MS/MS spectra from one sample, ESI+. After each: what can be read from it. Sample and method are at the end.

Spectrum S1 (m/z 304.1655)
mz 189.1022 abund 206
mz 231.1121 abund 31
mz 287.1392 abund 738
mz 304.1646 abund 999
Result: Composition C16H22N3O3+; not identified further. Estimated probability 0.97. tR 211 s.
Annotated peaks: 304.1646 = C16H22N3O3+ precursor; 287.1392 = C16H19N2O3+ (loss of NH3); 231.1121 = C13H15N2O2+ (loss of C3H7NO); 189.1022 = C11H13N2O+

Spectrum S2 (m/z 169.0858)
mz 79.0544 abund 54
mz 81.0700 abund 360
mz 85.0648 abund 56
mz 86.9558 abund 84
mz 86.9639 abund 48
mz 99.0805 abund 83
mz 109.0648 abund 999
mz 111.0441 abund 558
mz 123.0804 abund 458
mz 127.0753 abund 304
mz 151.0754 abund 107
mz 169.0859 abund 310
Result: Likely formula C9H12O3 ([M+H]+, ion C9H13O3+). Estimated probability 0.81. tR 212 s.
Annotated peaks: 169.0859 = C9H13O3+ precursor; 151.0754 = C9H11O2+ (loss of H2O); 127.0753 = C7H11O2+ (loss of C2H2O); 123.0804 = C8H11O+ (loss of CH2O2); 111.0441 = C6H7O2+ (loss of C3H6O); 109.0648 = C7H9O+ (loss of C2H4O2); 99.0805 = C6H11O+ (loss of C3H2O2); 85.0648 = C5H9O+ (loss of C4H4O2); 81.0700 = C6H9+ (loss of C3H4O3); 79.0544 = C6H7+ (loss of C3H6O3)
Possible structures for C9H12O3 [M+H]+ (probability): 27% 3-methyl-2-(3-oxobutyl)-2H-furan-5-one, CC(=O)CCC1OC(=O)C=C1C; 14% 3,5-dimethyl-5-(2-oxopropyl)furan-2-one, CC(=O)CC1(C)C=C(C)C(=O)O1; 5% CC(=O)CCC1=C(C)COC1=O (in silico); 54% not listed

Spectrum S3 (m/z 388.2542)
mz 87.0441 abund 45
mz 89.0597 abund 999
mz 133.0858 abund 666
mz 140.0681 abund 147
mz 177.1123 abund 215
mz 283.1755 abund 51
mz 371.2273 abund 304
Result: Best structure, with high confidence: Octaethylene glycol, OCCOCCOCCOCCOCCOCCOCCOCCO (C16H34O9, [M+NH4]+). Class: Organooxygen compounds. Estimated probability 0.91. tR 216 s.
Annotated peaks: 371.2273 = C16H35O9+ (loss of NH3); 283.1755 = C12H27O7+ (*OCCOCCOCCOCCOCCOCCO); 177.1123 = C8H17O4+ (*CCOCCOCCOCCO); 133.0858 = C6H13O3+ (*CCOCCOCCO); 89.0597 = C4H9O2+ (*CCOCCO); 87.0441 = C4H7O2+
Possible structures for C16H34O9 [M+NH4]+ (probability): 91% Octaethylene glycol, OCCOCCOCCOCCOCCOCCOCCOCCO; 9% not listed

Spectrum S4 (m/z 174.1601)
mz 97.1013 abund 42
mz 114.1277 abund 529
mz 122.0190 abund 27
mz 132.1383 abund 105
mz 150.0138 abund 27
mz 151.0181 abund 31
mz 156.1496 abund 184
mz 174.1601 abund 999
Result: Likely formula C8H19N3O ([M+H]+, ion C8H20N3O+). Estimated probability 0.99. tR 234 s.
Annotated peaks: 174.1601 = C8H20N3O+ precursor; 156.1496 = C8H18N3+ (loss of H2O); 132.1383 = C7H18NO+ (loss of CH2N2); 114.1277 = C7H16N+ (loss of CH4N2O); 97.1013 = C7H13+ (loss of CH7N3O)
Possible structures for C8H19N3O [M+H]+ (probability): 9% 2-(6-hydroxyheptyl)guanidine, CC(O)CCCCCN=C(N)N; 8% 2-(3-hydroxyheptyl)guanidine, CCCCC(O)CCN=C(N)N; 83% not listed

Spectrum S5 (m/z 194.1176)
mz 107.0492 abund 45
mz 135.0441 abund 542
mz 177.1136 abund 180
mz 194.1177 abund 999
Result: Composition C11H16NO2+; not identified further. Estimated probability 0.99. tR 266 s.
Annotated peaks: 194.1177 = C11H16NO2+ precursor; 135.0441 = C8H7O2+ (loss of C3H9N); 107.0492 = C7H7O+ (loss of C4H9NO)

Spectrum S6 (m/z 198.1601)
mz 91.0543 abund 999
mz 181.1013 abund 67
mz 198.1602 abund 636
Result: No confident match or formula. tR 275 s.

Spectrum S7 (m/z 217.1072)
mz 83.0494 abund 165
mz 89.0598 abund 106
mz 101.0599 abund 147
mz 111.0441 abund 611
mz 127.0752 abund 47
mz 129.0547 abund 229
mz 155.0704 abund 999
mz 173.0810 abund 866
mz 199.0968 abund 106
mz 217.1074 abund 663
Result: Composition C10H17O5+; not identified further. Estimated probability 0.99. tR 277 s.
Annotated peaks: 217.1074 = C10H17O5+ precursor; 199.0968 = C10H15O4+ (loss of H2O); 173.0810 = C8H13O4+ (loss of C2H4O); 155.0704 = C8H11O3+ (loss of C2H6O2); 129.0547 = C6H9O3+ (loss of C4H8O2); 127.0752 = C7H11O2+ (loss of C3H6O3); 111.0441 = C6H7O2+; 101.0599 = C5H9O2+; 89.0598 = C4H9O2+; 83.0494 = C5H7O+

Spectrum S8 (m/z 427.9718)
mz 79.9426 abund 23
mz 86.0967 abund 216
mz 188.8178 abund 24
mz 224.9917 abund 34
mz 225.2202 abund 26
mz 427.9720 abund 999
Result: No annotation. tR 296 s.

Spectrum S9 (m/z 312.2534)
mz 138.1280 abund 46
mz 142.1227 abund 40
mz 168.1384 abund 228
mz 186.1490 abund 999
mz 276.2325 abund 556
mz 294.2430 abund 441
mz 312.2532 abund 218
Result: Likely formula C18H33NO3 ([M+H]+, ion C18H34NO3+). Estimated probability 0.87. tR 300 s.
Annotated peaks: 312.2532 = C18H34NO3+ precursor; 294.2430 = C18H32NO2+ (loss of H2O); 276.2325 = C18H30NO+ (loss of 2 H2O); 186.1490 = C10H20NO2+; 168.1384 = C10H18NO+; 142.1227 = C8H16NO+; 138.1280 = C9H16N+

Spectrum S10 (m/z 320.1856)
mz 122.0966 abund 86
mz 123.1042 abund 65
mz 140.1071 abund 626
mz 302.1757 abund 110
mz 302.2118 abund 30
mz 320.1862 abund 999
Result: Likely formula C18H25NO4 ([M+H]+, ion C18H26NO4+). Estimated probability 0.73. tR 302 s.
Annotated peaks: 320.1862 = C18H26NO4+ precursor; 302.1757 = C18H24NO3+ (loss of H2O); 140.1071 = C8H14NO+; 122.0966 = C8H12N+

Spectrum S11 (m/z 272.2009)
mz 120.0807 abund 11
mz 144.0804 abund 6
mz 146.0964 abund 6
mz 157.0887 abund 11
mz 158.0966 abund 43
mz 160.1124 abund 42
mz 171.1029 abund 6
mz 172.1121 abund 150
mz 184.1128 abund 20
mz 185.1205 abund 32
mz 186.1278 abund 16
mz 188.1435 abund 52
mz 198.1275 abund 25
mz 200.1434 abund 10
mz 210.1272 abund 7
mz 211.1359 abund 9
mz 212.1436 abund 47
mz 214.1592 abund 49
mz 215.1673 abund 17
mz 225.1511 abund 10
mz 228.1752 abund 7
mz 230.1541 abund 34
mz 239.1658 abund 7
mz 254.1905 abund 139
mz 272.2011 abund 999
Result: Likely formula C18H25NO ([M+H]+, ion C18H26NO+). Estimated probability 0.93. tR 304 s.
Annotated peaks: 272.2011 = C18H26NO+ precursor; 254.1905 = C18H24N+ (loss of H2O); 230.1541 = C15H20NO+ (loss of C3H6); 228.1752 = C16H22N+ (loss of C2H4O); 215.1673 = C15H21N+•; 214.1592 = C15H20N+ (loss of C3H6O); 212.1436 = C15H18N+ (loss of C3H8O); 210.1272 = C15H16N+ (loss of C3H10O); 200.1434 = C14H18N+ (loss of C4H8O); 198.1275 = C14H16N+ (loss of C4H10O); 188.1435 = C13H18N+ (loss of C5H8O); 186.1278 = C13H16N+ (loss of C5H10O); 185.1205 = C13H15N+•; 184.1128 = C13H14N+ (loss of C5H12O); 172.1121 = C12H14N+; 160.1124 = C11H14N+; 158.0966 = C11H12N+; 146.0964 = C10H12N+; 144.0804 = C10H10N+; 120.0807 = C8H10N+

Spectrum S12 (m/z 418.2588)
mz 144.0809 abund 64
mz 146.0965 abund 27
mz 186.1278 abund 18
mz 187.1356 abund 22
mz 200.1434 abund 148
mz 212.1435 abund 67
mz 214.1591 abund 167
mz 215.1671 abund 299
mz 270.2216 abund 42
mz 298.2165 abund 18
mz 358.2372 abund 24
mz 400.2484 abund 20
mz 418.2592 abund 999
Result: Likely formula C24H35NO5 ([M+H]+, ion C24H36NO5+). Estimated probability 0.78. tR 305 s.
Annotated peaks: 418.2592 = C24H36NO5+ precursor; 400.2484 = C24H34NO4+ (loss of H2O); 358.2372 = C22H32NO3+ (loss of C2H4O2); 298.2165 = C20H28NO+; 270.2216 = C19H28N+; 215.1671 = C15H21N+•; 214.1591 = C15H20N+; 212.1435 = C15H18N+; 200.1434 = C14H18N+; 186.1278 = C13H16N+; 146.0965 = C10H12N+; 144.0809 = C10H10N+

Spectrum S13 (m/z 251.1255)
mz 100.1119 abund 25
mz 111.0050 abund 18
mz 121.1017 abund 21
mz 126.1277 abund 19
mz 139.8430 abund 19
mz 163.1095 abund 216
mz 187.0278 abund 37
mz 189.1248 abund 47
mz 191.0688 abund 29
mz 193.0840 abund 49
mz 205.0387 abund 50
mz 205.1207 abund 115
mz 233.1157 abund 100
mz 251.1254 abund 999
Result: Likely formula C12H20O4 ([M+Na]+, ion C12H20NaO4+). Estimated probability 0.98. tR 317 s.
Annotated peaks: 251.1254 = C12H20NaO4+ precursor; 233.1157 = C12H18NaO3+ (loss of H2O); 205.1207 = C11H18NaO2+ (loss of CH2O2); 193.0840 = C9H14NaO3+ (loss of C3H6O); 191.0688 = C9H12NaO3+ (loss of C3H8O); 189.1248 = C11H18NaO+ (loss of CH2O3); 163.1095 = C9H16NaO+ (loss of C3H4O3); 121.1017 = C9H13+; 111.0050 = C3H4NaO3+

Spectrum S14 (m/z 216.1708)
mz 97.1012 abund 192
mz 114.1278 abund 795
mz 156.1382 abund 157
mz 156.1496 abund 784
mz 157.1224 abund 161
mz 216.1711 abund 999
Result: Composition C10H22N3O2+; not identified further. Class: Carboxylic acids and derivatives. Estimated probability 1.00. tR 324 s.
Annotated peaks: 216.1711 = C10H22N3O2+ precursor; 157.1224 = C9H17O2+ (loss of CH5N3); 156.1496 = C8H18N3+ (loss of C2H4O2); 156.1382 = C9H18NO+ (loss of CH4N2O); 114.1278 = C7H16N+; 97.1012 = C7H13+

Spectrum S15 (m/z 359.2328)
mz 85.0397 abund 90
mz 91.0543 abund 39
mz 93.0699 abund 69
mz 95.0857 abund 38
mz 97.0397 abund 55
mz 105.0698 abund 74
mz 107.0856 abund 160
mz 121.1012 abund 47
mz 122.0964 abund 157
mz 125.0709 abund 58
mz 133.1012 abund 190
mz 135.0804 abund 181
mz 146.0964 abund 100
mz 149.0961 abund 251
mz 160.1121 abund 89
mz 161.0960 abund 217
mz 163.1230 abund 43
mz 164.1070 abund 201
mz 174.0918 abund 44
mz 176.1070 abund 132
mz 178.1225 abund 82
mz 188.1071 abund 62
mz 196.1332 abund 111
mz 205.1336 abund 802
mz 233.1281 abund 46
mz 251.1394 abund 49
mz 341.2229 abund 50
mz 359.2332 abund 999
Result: Composition C21H31N2O3+; not identified further. Estimated probability 0.93. tR 331 s.
Annotated peaks: 359.2332 = C21H31N2O3+ precursor; 341.2229 = C21H29N2O2+ (loss of H2O); 251.1394 = C13H19N2O3+; 233.1281 = C13H17N2O2+; 205.1336 = C12H17N2O+; 196.1332 = C11H18NO2+; 188.1071 = C12H14NO+; 178.1225 = C11H16NO+; 176.1070 = C11H14NO+; 174.0918 = C11H12NO+; 164.1070 = C10H14NO+; 163.1230 = C10H15N2+; 161.0960 = C11H13O+; 160.1121 = C11H14N+; 149.0961 = C10H13O+; 146.0964 = C10H12N+; 135.0804 = C9H11O+; 133.1012 = C10H13+; 125.0709 = C6H9N2O+; 122.0964 = C8H12N+; 121.1012 = C9H13+; 107.0856 = C8H11+; 105.0698 = C8H9+; 97.0397 = C4H5N2O+; 95.0857 = C7H11+; 93.0699 = C7H9+; 91.0543 = C7H7+; 85.0397 = C3H5N2O+

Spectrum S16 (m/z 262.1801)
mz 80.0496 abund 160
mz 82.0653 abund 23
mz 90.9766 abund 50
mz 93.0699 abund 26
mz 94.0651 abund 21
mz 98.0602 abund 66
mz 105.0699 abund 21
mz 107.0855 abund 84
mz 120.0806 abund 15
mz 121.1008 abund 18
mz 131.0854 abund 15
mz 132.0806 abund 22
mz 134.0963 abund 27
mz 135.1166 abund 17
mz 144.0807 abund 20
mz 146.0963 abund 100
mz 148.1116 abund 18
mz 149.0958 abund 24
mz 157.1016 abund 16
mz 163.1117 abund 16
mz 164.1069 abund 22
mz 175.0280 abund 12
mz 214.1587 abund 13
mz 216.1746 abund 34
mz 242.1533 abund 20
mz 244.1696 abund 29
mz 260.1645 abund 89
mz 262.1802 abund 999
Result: Composition C16H24NO2+; not identified further. Estimated probability 0.99. tR 335 s.
Annotated peaks: 262.1802 = C16H24NO2+ precursor; 244.1696 = C16H22NO+ (loss of H2O); 216.1746 = C15H22N+ (loss of CH2O2); 214.1587 = C15H20N+ (loss of CH4O2); 164.1069 = C10H14NO+ (loss of C6H10O); 163.1117 = C11H15O+ (loss of C5H9NO); 157.1016 = C12H13+; 149.0958 = C10H13O+; 148.1116 = C10H14N+; 146.0963 = C10H12N+; 144.0807 = C10H10N+; 135.1166 = C10H15+; 134.0963 = C9H12N+; 132.0806 = C9H10N+; 131.0854 = C10H11+; 121.1008 = C9H13+; 120.0806 = C8H10N+; 107.0855 = C8H11+; 105.0699 = C8H9+; 98.0602 = C5H8NO+; 94.0651 = C6H8N+; 93.0699 = C7H9+; 82.0653 = C5H8N+; 80.0496 = C5H6N+

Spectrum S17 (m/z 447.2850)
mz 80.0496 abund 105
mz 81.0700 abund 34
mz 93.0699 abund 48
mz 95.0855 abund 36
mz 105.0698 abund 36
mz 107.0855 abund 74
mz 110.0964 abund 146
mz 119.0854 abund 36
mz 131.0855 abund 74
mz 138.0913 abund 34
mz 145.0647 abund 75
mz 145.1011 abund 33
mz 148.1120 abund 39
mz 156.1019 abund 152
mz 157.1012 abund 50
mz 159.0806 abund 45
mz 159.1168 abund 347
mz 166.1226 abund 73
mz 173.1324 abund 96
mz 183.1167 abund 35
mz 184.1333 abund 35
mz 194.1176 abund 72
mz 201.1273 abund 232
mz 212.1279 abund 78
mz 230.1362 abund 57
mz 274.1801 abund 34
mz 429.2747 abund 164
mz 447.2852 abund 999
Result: Composition C25H39N2O5+; not identified further. Estimated probability 0.94. tR 345 s.
Annotated peaks: 447.2852 = C25H39N2O5+ precursor; 429.2747 = C25H37N2O4+ (loss of H2O); 274.1801 = C17H24NO2+; 212.1279 = C11H18NO3+; 201.1273 = C14H17O+; 194.1176 = C11H16NO2+; 184.1333 = C10H18NO2+; 183.1167 = C14H15+; 173.1324 = C13H17+; 166.1226 = C10H16NO+; 159.1168 = C12H15+; 159.0806 = C11H11O+; 157.1012 = C12H13+; 156.1019 = C8H14NO2+; 148.1120 = C10H14N+; 145.1011 = C11H13+; 145.0647 = C10H9O+; 138.0913 = C8H12NO+; 131.0855 = C10H11+; 119.0854 = C9H11+; 110.0964 = C7H12N+; 107.0855 = C8H11+; 105.0698 = C8H9+; 95.0855 = C7H11+; 93.0699 = C7H9+; 81.0700 = C6H9+; 80.0496 = C5H6N+

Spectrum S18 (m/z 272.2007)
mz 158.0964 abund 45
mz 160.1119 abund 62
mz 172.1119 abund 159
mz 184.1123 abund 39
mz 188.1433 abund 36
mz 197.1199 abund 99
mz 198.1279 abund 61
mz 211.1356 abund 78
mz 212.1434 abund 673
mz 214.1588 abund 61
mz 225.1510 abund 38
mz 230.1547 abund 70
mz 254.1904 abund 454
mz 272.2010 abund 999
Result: Likely formula C18H25NO ([M+H]+, ion C18H26NO+). Estimated probability 0.90. tR 346 s.
Annotated peaks: 272.2010 = C18H26NO+ precursor; 254.1904 = C18H24N+ (loss of H2O); 230.1547 = C15H20NO+ (loss of C3H6); 214.1588 = C15H20N+ (loss of C3H6O); 212.1434 = C15H18N+ (loss of C3H8O); 211.1356 = C15H17N+•; 198.1279 = C14H16N+ (loss of C4H10O); 197.1199 = C14H15N+•; 188.1433 = C13H18N+ (loss of C5H8O); 184.1123 = C13H14N+ (loss of C5H12O); 172.1119 = C12H14N+; 160.1119 = C11H14N+; 158.0964 = C11H12N+

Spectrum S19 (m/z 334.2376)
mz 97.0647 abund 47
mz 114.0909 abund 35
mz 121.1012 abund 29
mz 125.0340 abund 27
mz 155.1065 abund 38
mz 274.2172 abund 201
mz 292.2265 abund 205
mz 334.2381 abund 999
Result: Composition C20H32NO3+; not identified further. Estimated probability 1.00. tR 348 s.
Annotated peaks: 334.2381 = C20H32NO3+ precursor; 292.2265 = C18H30NO2+ (loss of C2H2O); 274.2172 = C18H28NO+ (loss of C2H4O2); 155.1065 = C9H15O2+; 121.1012 = C9H13+; 114.0909 = C6H12NO+; 97.0647 = C6H9O+

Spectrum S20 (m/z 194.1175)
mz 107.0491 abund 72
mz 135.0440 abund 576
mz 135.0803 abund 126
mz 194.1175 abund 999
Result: Composition C11H16NO2+; not identified further. Estimated probability 0.99. tR 349 s.
Annotated peaks: 194.1175 = C11H16NO2+ precursor; 135.0803 = C9H11O+ (loss of C2H5NO); 135.0440 = C8H7O2+ (loss of C3H9N); 107.0491 = C7H7O+ (loss of C4H9NO)

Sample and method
Source given for the study: environmental samples
Acquired on: Q Exactive
Method: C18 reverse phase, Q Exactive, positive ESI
Extract: solid phase extraction (PPL), methanol
Setting: oxycline
Material: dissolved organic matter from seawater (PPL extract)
Dataset: Lab ETNP 2017 and 2018
